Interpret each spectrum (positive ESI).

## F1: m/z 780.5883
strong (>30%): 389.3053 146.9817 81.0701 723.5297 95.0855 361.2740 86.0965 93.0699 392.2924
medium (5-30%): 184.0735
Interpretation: Ion formula C45H83NO7P+; adduct and structure open. Class: Glycerophospholipids. Eluted at 7.1 min.
Fragment ions: 81.0701 C6H9+ | 86.0965 C5H12N+ | 93.0699 C7H9+ | 95.0855 C7H11+ | 184.0735 C5H15NO4P+ | 361.2740 C23H37O3+ | 389.3053 C25H41O3+ | 723.5297 C42H76O7P+ (C3H7N lost)

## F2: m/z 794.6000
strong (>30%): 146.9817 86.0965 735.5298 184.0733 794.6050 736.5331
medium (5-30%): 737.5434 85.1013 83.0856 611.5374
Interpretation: Likely formula C44H86NO7P ([M+Na]+, ion C44H86NNaO7P+). Class: Glycerophospholipids. Eluted at 7.2 min.
Fragment ions: 83.0856 C6H11+ | 85.1013 C6H13+ | 86.0965 C5H12N+ | 146.9817 C2H5NaO4P+ | 735.5298 C41H77NaO7P+ (C3H9N lost) | 737.5434 C41H79NaO7P+ (C3H7N lost) | 794.6050 precursor

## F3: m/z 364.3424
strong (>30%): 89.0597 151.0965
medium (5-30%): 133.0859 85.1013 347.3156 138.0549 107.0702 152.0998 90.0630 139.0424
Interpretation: Likely formula C20H42O4 ([M+NH4]+, ion C20H46NO4+). Class: Organooxygen compounds. Eluted at 7.4 min.
Fragment ions: 85.1013 C6H13+ | 107.0702 C4H11O3+ | 151.0965 C6H15O4+ | 347.3156 C20H43O4+ (NH3 lost)
Structure candidates for C20H42O4 [M+NH4]+, most likely first: 2-[2-(2-tetradecoxyethoxy)ethoxy]ethanol, CCCCCCCCCCCCCCOCCOCCOCCO (0.59) | other (0.41)

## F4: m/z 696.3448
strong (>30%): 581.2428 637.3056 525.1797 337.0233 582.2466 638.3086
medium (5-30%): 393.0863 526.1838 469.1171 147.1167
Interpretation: No confident match or formula. Eluted at 7.5 min.

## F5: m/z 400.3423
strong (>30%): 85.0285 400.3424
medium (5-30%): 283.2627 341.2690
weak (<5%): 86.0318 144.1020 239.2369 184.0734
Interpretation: C23H45NO4, seen as [M+H]+: CAR 16:0. Belongs to acylcarnitine. Eluted at 6.7 min.
Fragment ions: 85.0285 C4H5O2+ | 144.1020 C7H14NO2+ | 239.2369 C16H31O+ | 341.2690 C20H37O4+ (C3H9N lost) | 400.3424 precursor

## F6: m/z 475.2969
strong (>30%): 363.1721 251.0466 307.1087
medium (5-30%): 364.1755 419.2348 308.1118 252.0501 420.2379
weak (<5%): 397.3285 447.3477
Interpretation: Likely formula C28H43O4P ([M+H]+, ion C28H44O4P+). Class: Organic phosphoric acids and derivatives. Eluted at 6.9 min.
Fragment ions: 251.0466 C12H12O4P+ | 307.1087 C16H20O4P+ | 363.1721 C20H28O4P+ | 419.2348 C24H36O4P+ (C4H8 lost)
Structure candidates for C28H43O4P [M+H]+, most likely first: bis(2,4-ditert-butylphenyl) hydrogen phosphate, CC(C)(C)c1ccc(OP(=O)(O)Oc2ccc(C(C)(C)C)cc2C(C)(C)C)c(C(C)(C)C)c1 (0.30) | bis(2,6-ditert-butylphenyl) hydrogen phosphate, CC(C)(C)c1cccc(C(C)(C)C)c1OP(=O)(O)Oc1c(C(C)(C)C)cccc1C(C)(C)C (0.07) | CC(C)(C)CC(C)(C)c1ccc(OP(=O)(O)Oc2ccc(C(C)(C)CC(C)(C)C)cc2)cc1 (0.04) | bis(3,5-ditert-butylphenyl) hydrogen phosphate, CC(C)(C)c1cc(OP(=O)(O)Oc2cc(C(C)(C)C)cc(C(C)(C)C)c2)cc(C(C)(C)C)c1 (0.03) | other (0.56)

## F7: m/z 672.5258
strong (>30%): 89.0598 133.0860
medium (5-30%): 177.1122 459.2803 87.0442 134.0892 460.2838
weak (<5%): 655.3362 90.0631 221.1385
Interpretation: Likely formula C34H70O11 ([M+NH4]+, ion C34H74NO11+). Class: Organooxygen compounds. Eluted at 7.1 min.
Fragment ions: 87.0442 C4H7O2+ | 89.0598 C4H9O2+ | 133.0860 C6H13O3+ | 177.1122 C8H17O4+ | 459.2803 C20H43O11+
Structure candidates for C34H70O11 [M+NH4]+, most likely first: CCCCCCCCCCCCCCOCCOCCOCCOCCOCCOCCOCCOCCOCCOCCO (0.28) | CCCCCCCCCCCCC(C)OCCOCCOCCOCCOCCOCCOCCOCCOCCOCCO (in silico) (0.05) | other (0.67)

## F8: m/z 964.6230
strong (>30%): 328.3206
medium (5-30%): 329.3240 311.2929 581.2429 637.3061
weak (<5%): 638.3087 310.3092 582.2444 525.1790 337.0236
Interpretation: Unassigned. Eluted at 7.5 min.

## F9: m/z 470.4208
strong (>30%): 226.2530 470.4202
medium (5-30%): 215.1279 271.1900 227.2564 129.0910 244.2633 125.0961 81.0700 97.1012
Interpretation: Ion formula C28H56NO4+; adduct and structure open. Class: Fatty Acyls. Eluted at 7.6 min.
Fragment ions: 81.0700 C6H9+ | 97.1012 C7H13+ | 125.0961 C8H13O+ | 129.0910 C7H13O2+ | 215.1279 C11H19O4+ | 226.2530 C15H32N+ | 244.2633 C15H34NO+ | 271.1900 C15H27O4+ | 470.4202 precursor

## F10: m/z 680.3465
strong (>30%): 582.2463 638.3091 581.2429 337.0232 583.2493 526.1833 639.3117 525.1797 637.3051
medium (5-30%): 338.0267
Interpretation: Level 4: C37H42FN9O3 | [M+H]+. Eluted at 7.5 min.
Fragment ions: 525.1797 C27H22FN8O3+ | 581.2429 C31H30FN8O3+ (C6H13N lost) | 582.2463 C31H31FN8O3+• | 637.3051 C35H38FN8O3+ (C2H5N lost) | 638.3091 C35H39FN8O3+• | 639.3117 C34H38FN9O3+•

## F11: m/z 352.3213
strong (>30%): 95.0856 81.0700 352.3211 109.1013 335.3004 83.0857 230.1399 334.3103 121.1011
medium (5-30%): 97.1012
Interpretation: Ion formula C22H42NO2+; adduct and structure open. Eluted at 7.3 min.
Fragment ions: 81.0700 C6H9+ | 83.0857 C6H11+ | 95.0856 C7H11+ | 97.1012 C7H13+ | 109.1013 C8H13+ | 121.1011 C9H13+ | 334.3103 C22H40NO+ (H2O lost) | 352.3211 precursor

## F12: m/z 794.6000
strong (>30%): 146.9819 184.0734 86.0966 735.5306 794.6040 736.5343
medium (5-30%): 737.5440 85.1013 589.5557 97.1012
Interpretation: Ion formula C44H86NNaO7P+; adduct and structure open. Class: Glycerophospholipids. Eluted at 6.5 min.
Fragment ions: 85.1013 C6H13+ | 86.0966 C5H12N+ | 97.1012 C7H13+ | 146.9819 C2H5NaO4P+ | 735.5306 C41H77NaO7P+ (C3H9N lost) | 737.5440 C41H79NaO7P+ (C3H7N lost) | 794.6040 precursor

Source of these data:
Organisms in the study include: Homo sapiens, Propionibacterium acnes
MS platform: Q Exactive
Preparation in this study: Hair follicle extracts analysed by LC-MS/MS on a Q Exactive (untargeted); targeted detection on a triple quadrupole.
Dataset: hair follicles propimycin detection
